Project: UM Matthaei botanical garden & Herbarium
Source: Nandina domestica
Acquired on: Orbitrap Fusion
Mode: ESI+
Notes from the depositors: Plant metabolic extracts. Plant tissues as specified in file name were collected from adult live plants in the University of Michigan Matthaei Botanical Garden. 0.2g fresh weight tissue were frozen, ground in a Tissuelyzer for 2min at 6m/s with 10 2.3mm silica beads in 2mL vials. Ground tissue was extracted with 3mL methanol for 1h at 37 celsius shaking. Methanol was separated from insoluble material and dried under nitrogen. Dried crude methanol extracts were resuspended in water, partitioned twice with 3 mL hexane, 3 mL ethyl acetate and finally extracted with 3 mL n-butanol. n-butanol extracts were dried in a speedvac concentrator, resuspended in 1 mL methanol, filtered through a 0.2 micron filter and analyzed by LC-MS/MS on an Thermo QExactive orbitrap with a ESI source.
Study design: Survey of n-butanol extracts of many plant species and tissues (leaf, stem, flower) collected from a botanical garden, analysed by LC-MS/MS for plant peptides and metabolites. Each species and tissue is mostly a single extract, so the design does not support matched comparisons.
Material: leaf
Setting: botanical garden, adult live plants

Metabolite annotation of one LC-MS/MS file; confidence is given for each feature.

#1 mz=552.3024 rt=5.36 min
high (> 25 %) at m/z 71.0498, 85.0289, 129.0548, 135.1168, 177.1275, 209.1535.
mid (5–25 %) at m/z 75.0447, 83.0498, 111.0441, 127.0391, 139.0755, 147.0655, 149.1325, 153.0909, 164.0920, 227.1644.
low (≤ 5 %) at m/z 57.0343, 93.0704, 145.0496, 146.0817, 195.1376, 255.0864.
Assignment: C25H46NO12+; most likely C25H42O12 as [M+NH4]+. No structure assigned. Confidence 0.91.
Peaks:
m/z 57.0343 C3H5O+
m/z 71.0498 C4H7O+
m/z 75.0447 C3H7O2+
m/z 83.0498 C5H7O+
m/z 85.0289 C4H5O2+
m/z 111.0441 C6H7O2+
m/z 127.0391 C6H7O3+
m/z 129.0548 C6H9O3+
m/z 135.1168 C10H15+
m/z 139.0755 C8H11O2+
m/z 145.0496 C6H9O4+
m/z 147.0655 C6H11O4+
m/z 149.1325 C11H17+
m/z 153.0909 C9H13O2+
m/z 164.0920 C6H14NO4+
m/z 177.1275 C12H17O+
m/z 209.1535 C13H21O2+
m/z 227.1644 C13H23O3+

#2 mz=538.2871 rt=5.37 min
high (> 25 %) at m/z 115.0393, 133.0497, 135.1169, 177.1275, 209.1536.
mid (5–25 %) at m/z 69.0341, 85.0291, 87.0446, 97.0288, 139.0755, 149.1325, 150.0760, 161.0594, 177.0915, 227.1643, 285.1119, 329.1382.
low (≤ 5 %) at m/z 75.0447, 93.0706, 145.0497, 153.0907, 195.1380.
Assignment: C24H44NO12+; most likely C24H40O12 as [M+NH4]+. No structure assigned. Confidence 0.97.
Peaks:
m/z 69.0341 C4H5O+
m/z 85.0291 C4H5O2+
m/z 87.0446 C4H7O2+
m/z 97.0288 C5H5O2+
m/z 115.0393 C5H7O3+
m/z 133.0497 C5H9O4+
m/z 135.1169 C10H15+
m/z 139.0755 C8H11O2+
m/z 149.1325 C11H17+
m/z 150.0760 C5H12NO4+
m/z 153.0907 C9H13O2+
m/z 161.0594 C10H9O2+
m/z 177.0915 C11H13O2+
m/z 177.1275 C12H17O+
m/z 195.1380 C12H19O2+
m/z 209.1536 C13H21O2+
m/z 227.1643 C13H23O3+
m/z 285.1119 C17H17O4+

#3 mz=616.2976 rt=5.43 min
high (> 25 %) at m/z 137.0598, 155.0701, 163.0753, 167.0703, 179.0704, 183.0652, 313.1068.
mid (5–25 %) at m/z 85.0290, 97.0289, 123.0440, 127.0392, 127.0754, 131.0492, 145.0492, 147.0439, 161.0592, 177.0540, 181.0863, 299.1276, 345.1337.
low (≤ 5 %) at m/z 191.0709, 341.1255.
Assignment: C29H46NO13+; most likely C29H42O13 as [M+NH4]+. No structure assigned. Confidence 0.99.
Peaks:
m/z 85.0290 C4H5O2+
m/z 97.0289 C5H5O2+
m/z 123.0440 C7H7O2+
m/z 127.0392 C6H7O3+
m/z 127.0754 C7H11O2+
m/z 131.0492 C9H7O+
m/z 137.0598 C8H9O2+
m/z 145.0492 C6H9O4+
m/z 147.0439 C9H7O2+
m/z 155.0701 C8H11O3+
m/z 161.0592 C10H9O2+
m/z 163.0753 C10H11O2+
m/z 167.0703 C9H11O3+
m/z 177.0540 C10H9O3+
m/z 179.0704 C10H11O3+
m/z 181.0863 C10H13O3+
m/z 183.0652 C9H11O4+
m/z 191.0709 C11H11O3+
m/z 299.1276 C18H19O4+
m/z 313.1068 C18H17O5+

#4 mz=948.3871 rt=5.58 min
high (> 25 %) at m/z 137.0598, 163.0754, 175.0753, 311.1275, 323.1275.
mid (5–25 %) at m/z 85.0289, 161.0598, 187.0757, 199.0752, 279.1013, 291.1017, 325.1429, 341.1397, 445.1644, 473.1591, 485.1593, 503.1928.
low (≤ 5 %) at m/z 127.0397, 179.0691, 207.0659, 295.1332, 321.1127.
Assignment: No annotation.

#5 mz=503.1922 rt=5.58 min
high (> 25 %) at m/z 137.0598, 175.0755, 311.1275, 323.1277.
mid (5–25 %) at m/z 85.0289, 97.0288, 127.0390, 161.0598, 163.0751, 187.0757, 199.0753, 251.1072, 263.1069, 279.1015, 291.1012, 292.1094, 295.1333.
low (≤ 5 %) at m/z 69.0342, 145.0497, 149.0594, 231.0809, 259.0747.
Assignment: Composition C26H31O10+; not identified further. Confidence 1.00.
Peaks:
m/z 85.0289 C4H5O2+
m/z 97.0288 C5H5O2+
m/z 127.0390 C6H7O3+
m/z 137.0598 C8H9O2+
m/z 161.0598 C10H9O2+
m/z 163.0751 C10H11O2+
m/z 175.0755 C11H11O2+
m/z 187.0757 C12H11O2+
m/z 199.0753 C13H11O2+
m/z 251.1072 C17H15O2+
m/z 259.0747 C18H11O2+
m/z 263.1069 C18H15O2+
m/z 279.1015 C18H15O3+
m/z 291.1012 C19H15O3+
m/z 295.1333 C19H19O3+
m/z 311.1275 C19H19O4+
m/z 323.1277 C20H19O4+

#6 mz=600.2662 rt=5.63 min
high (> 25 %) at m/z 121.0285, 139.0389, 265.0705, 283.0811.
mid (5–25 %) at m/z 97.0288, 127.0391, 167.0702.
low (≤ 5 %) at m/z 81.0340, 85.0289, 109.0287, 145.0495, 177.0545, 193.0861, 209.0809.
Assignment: C28H42NO13+; most likely C28H38O13 as [M+NH4]+. No structure assigned. Confidence 0.99.
Peaks:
m/z 97.0288 C5H5O2+
m/z 121.0285 C7H5O2+
m/z 127.0391 C6H7O3+
m/z 139.0389 C7H7O3+
m/z 167.0702 C9H11O3+
m/z 265.0705 C13H13O6+
m/z 283.0811 C13H15O7+

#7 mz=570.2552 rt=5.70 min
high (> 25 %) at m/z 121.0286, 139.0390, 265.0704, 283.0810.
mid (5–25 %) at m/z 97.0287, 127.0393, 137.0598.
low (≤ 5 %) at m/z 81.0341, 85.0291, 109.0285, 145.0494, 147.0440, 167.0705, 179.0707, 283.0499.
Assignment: C27H40NO12+; most likely C27H36O12 as [M+NH4]+. No structure assigned. Confidence 0.94.
Peaks:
m/z 97.0287 C5H5O2+
m/z 121.0286 C7H5O2+
m/z 127.0393 C6H7O3+
m/z 137.0598 C8H9O2+
m/z 139.0390 C7H7O3+
m/z 265.0704 C13H13O6+
m/z 283.0810 C13H15O7+

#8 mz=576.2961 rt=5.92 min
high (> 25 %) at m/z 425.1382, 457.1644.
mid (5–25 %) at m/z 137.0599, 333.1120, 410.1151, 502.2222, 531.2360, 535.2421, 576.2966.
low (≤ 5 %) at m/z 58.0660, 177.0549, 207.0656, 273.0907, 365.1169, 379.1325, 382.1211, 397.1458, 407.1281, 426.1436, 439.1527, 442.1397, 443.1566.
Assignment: Unassigned.

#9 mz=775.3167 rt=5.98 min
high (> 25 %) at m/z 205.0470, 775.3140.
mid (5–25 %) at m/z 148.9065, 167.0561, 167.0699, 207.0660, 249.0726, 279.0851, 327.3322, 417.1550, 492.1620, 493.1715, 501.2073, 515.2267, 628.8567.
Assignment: Unassigned.

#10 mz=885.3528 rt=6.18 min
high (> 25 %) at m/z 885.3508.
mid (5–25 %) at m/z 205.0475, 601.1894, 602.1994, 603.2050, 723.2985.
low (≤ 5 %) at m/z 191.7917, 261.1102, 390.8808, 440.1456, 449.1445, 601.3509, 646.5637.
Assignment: No annotation.

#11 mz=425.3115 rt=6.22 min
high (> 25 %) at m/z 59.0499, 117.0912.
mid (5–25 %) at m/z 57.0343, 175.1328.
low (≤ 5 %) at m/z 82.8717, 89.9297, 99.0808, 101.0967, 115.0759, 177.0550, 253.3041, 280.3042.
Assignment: [M+H]+ of PPG (7) (C21H44O8); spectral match. C(OC(C)COC(C)CO)C(C)OCC(C)OCC(C)OCC(C)OCC(C)O.
Peaks:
m/z 57.0343 C3H5O+
m/z 59.0499 C3H7O+
m/z 99.0808 C6H11O+
m/z 115.0759 C6H11O2+
m/z 117.0912 C6H13O2+
m/z 175.1328 C9H19O3+

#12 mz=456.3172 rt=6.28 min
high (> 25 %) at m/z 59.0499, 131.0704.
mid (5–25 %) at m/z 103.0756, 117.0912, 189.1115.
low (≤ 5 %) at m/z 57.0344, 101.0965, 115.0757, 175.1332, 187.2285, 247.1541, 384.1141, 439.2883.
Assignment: C21H46NO9+; most likely C21H42O9 as [M+NH4]+. No structure assigned. Confidence 0.99.
Peaks:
m/z 59.0499 C3H7O+
m/z 103.0756 C5H11O2+
m/z 117.0912 C6H13O2+
m/z 131.0704 C6H11O3+
m/z 175.1332 C9H19O3+
m/z 189.1115 C9H17O4+
Possible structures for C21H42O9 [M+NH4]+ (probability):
CC(O)COC(C)COC(C)COC(C)COC(C)COC(C)COC(C)C(=O)O (in silico): 0.15
CC(O)COC(C)COC(C)COC(C)COC(C)COC(C)COCCC(=O)O: 0.05
something else: 0.80

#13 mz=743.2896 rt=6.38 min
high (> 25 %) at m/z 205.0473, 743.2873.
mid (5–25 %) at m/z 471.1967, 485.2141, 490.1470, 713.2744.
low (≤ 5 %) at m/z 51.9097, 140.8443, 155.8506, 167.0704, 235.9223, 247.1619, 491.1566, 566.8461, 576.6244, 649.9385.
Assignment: Unassigned.

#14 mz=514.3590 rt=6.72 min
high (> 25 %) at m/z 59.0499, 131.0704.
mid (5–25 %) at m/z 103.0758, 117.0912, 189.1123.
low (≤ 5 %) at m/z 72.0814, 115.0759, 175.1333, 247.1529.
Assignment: C24H52NO10+; most likely C24H48O10 as [M+NH4]+. No structure assigned. Confidence 0.98.
Peaks:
m/z 59.0499 C3H7O+
m/z 103.0758 C5H11O2+
m/z 117.0912 C6H13O2+
m/z 131.0704 C6H11O3+
m/z 189.1123 C9H17O4+
Possible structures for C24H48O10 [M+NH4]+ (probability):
CC(O)COC(C)COC(C)COC(C)COC(C)COC(C)COC(C)COC(C)C(=O)O (in silico): 0.16
CC(O)COC(C)COC(C)COC(C)C(=O)OC(C)COC(C)COC(C)COC(C)CO: 0.08
CC(O)COC(C)COC(C)COC(C)COC(C)COC(C)COC(C)COCCC(=O)O: 0.04
something else: 0.72

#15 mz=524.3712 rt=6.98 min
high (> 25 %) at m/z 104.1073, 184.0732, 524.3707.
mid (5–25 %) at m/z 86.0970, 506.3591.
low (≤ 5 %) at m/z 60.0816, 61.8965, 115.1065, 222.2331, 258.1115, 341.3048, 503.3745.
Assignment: Level 3: LPC 18:0 | C26H54NO7P | [M+H]+.
Peaks:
m/z 86.0970 C5H12N+
m/z 104.1073 C5H14NO+
m/z 184.0732 C5H15NO4P+
m/z 506.3591 C26H53NO6P+ loss of H2O
m/z 524.3707 C26H55NO7P+ precursor

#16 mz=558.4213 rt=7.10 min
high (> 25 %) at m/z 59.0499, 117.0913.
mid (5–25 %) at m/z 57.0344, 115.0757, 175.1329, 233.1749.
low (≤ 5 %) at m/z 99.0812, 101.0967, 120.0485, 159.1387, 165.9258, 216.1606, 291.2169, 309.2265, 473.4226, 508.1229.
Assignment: Best structure, with high confidence: PPG (9), CC(O)COC(C)COC(C)COC(C)COC(C)COC(C)COC(C)COC(C)COC(C)CO (C27H56O10, [M+NH4]+). Likely class: Organooxygen compounds. Confidence 0.97.
Peaks:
m/z 57.0344 C3H5O+
m/z 59.0499 C3H7O+
m/z 99.0812 C6H11O+
m/z 115.0757 C6H11O2+
m/z 117.0913 C6H13O2+
m/z 175.1329 C9H19O3+
m/z 233.1749 C12H25O4+
Possible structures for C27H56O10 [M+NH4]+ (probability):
PPG (9), CC(O)COC(C)COC(C)COC(C)COC(C)COC(C)COC(C)COC(C)COC(C)CO: 0.97
something else: 0.03

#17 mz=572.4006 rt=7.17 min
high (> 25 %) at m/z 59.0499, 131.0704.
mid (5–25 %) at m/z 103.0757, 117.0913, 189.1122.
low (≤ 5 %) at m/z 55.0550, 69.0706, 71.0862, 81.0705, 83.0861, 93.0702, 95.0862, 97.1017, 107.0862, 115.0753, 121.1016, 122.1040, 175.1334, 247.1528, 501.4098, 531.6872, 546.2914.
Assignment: C27H58NO11+; most likely C27H54O11 as [M+NH4]+. No structure assigned. Confidence 0.97.
Peaks:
m/z 59.0499 C3H7O+
m/z 103.0757 C5H11O2+
m/z 117.0913 C6H13O2+
m/z 131.0704 C6H11O3+
m/z 189.1122 C9H17O4+
Possible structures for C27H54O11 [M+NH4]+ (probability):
CC(O)COC(C)COC(C)COC(C)COC(C)COC(C)COC(C)COC(C)COC(C)C(=O)O (in silico): 0.10
CC(O)COC(C)COC(C)COC(C)C(=O)OC(C)COC(C)COC(C)COC(C)COC(C)CO: 0.08
CC(O)COC(C)COC(C)COC(C)COC(C)COC(C)COC(C)COC(C)COCCC(=O)O: 0.07
something else: 0.75

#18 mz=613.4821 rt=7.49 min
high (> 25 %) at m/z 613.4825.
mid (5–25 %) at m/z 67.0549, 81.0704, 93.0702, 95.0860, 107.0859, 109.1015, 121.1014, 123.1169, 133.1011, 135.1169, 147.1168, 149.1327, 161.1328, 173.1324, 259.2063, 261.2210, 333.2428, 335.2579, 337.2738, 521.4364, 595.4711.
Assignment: Composition C39H65O5+; not identified further. Confidence 1.00.
Peaks:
m/z 67.0549 C5H7+
m/z 81.0704 C6H9+
m/z 93.0702 C7H9+
m/z 95.0860 C7H11+
m/z 107.0859 C8H11+
m/z 109.1015 C8H13+
m/z 121.1014 C9H13+
m/z 123.1169 C9H15+
m/z 133.1011 C10H13+
m/z 135.1169 C10H15+
m/z 147.1168 C11H15+
m/z 149.1327 C11H17+
m/z 161.1328 C12H17+
m/z 173.1324 C13H17+
m/z 259.2063 C18H27O+
m/z 261.2210 C18H29O+
m/z 333.2428 C21H33O3+
m/z 335.2579 C21H35O3+
m/z 337.2738 C21H37O3+
m/z 521.4364 C36H57O2+ loss of C3H8O3
m/z 595.4711 C39H63O4+ loss of H2O
m/z 613.4825 C39H65O5+ precursor

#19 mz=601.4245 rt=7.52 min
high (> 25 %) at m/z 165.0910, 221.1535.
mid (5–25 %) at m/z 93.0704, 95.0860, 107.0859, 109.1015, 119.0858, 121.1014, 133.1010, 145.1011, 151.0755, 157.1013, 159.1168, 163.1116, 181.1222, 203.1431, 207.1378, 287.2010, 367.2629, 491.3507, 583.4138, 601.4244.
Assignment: Composition C40H57O4+; not identified further. Confidence 1.00.
Peaks:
m/z 93.0704 C7H9+
m/z 95.0860 C7H11+
m/z 107.0859 C8H11+
m/z 109.1015 C8H13+
m/z 119.0858 C9H11+
m/z 121.1014 C9H13+
m/z 133.1010 C10H13+
m/z 145.1011 C11H13+
m/z 151.0755 C9H11O2+
m/z 157.1013 C12H13+
m/z 159.1168 C12H15+
m/z 163.1116 C11H15O+
m/z 165.0910 C10H13O2+
m/z 181.1222 C11H17O2+
m/z 203.1431 C14H19O+
m/z 207.1378 C13H19O2+
m/z 221.1535 C14H21O2+
m/z 287.2010 C19H27O2+
m/z 367.2629 C25H35O2+
m/z 491.3507 C33H47O3+
m/z 583.4138 C40H55O3+ loss of H2O
m/z 601.4244 C40H57O4+ precursor

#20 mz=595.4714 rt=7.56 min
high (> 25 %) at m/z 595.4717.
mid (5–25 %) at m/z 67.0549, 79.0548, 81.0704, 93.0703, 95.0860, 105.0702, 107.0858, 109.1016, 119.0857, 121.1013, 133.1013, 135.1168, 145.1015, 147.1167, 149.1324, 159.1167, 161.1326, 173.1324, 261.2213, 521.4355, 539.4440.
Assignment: Composition C39H63O4+; not identified further. Confidence 1.00.
Peaks:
m/z 67.0549 C5H7+
m/z 79.0548 C6H7+
m/z 81.0704 C6H9+
m/z 93.0703 C7H9+
m/z 95.0860 C7H11+
m/z 105.0702 C8H9+
m/z 107.0858 C8H11+
m/z 109.1016 C8H13+
m/z 119.0857 C9H11+
m/z 121.1013 C9H13+
m/z 133.1013 C10H13+
m/z 135.1168 C10H15+
m/z 145.1015 C11H13+
m/z 147.1167 C11H15+
m/z 149.1324 C11H17+
m/z 159.1167 C12H15+
m/z 161.1326 C12H17+
m/z 173.1324 C13H17+
m/z 261.2213 C18H29O+
m/z 521.4355 C36H57O2+ loss of C3H6O2
m/z 539.4440 C36H59O3+ loss of C3H4O
m/z 595.4717 C39H63O4+ precursor

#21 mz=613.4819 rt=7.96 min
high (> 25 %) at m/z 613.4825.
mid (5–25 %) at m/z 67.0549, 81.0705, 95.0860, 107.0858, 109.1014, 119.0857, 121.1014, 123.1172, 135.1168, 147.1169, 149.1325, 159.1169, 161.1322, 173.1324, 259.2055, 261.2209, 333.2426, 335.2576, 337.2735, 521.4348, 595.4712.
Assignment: C39H65O5+; most likely C39H64O5 as [M+H]+. No structure assigned. Confidence 0.98.
Peaks:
m/z 67.0549 C5H7+
m/z 81.0705 C6H9+
m/z 95.0860 C7H11+
m/z 107.0858 C8H11+
m/z 109.1014 C8H13+
m/z 119.0857 C9H11+
m/z 121.1014 C9H13+
m/z 123.1172 C9H15+
m/z 135.1168 C10H15+
m/z 147.1169 C11H15+
m/z 149.1325 C11H17+
m/z 159.1169 C12H15+
m/z 161.1322 C12H17+
m/z 173.1324 C13H17+
m/z 259.2055 C18H27O+
m/z 261.2209 C18H29O+
m/z 333.2426 C21H33O3+
m/z 335.2576 C21H35O3+
m/z 337.2735 C21H37O3+
m/z 521.4348 C36H57O2+ loss of C3H8O3
m/z 595.4712 C39H63O4+ loss of H2O
m/z 613.4825 C39H65O5+ precursor

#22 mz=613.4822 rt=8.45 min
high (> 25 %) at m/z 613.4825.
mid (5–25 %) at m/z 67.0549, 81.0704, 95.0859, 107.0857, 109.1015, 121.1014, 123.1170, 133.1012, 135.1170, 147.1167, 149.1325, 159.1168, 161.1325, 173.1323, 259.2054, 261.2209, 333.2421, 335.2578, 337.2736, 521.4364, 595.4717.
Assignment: Composition C39H65O5+; not identified further. Confidence 1.00.
Peaks:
m/z 67.0549 C5H7+
m/z 81.0704 C6H9+
m/z 95.0859 C7H11+
m/z 107.0857 C8H11+
m/z 109.1015 C8H13+
m/z 121.1014 C9H13+
m/z 123.1170 C9H15+
m/z 133.1012 C10H13+
m/z 135.1170 C10H15+
m/z 147.1167 C11H15+
m/z 149.1325 C11H17+
m/z 159.1168 C12H15+
m/z 161.1325 C12H17+
m/z 173.1323 C13H17+
m/z 259.2054 C18H27O+
m/z 261.2209 C18H29O+
m/z 333.2421 C21H33O3+
m/z 335.2578 C21H35O3+
m/z 337.2736 C21H37O3+
m/z 521.4364 C36H57O2+ loss of C3H8O3
m/z 595.4717 C39H63O4+ loss of H2O
m/z 613.4825 C39H65O5+ precursor
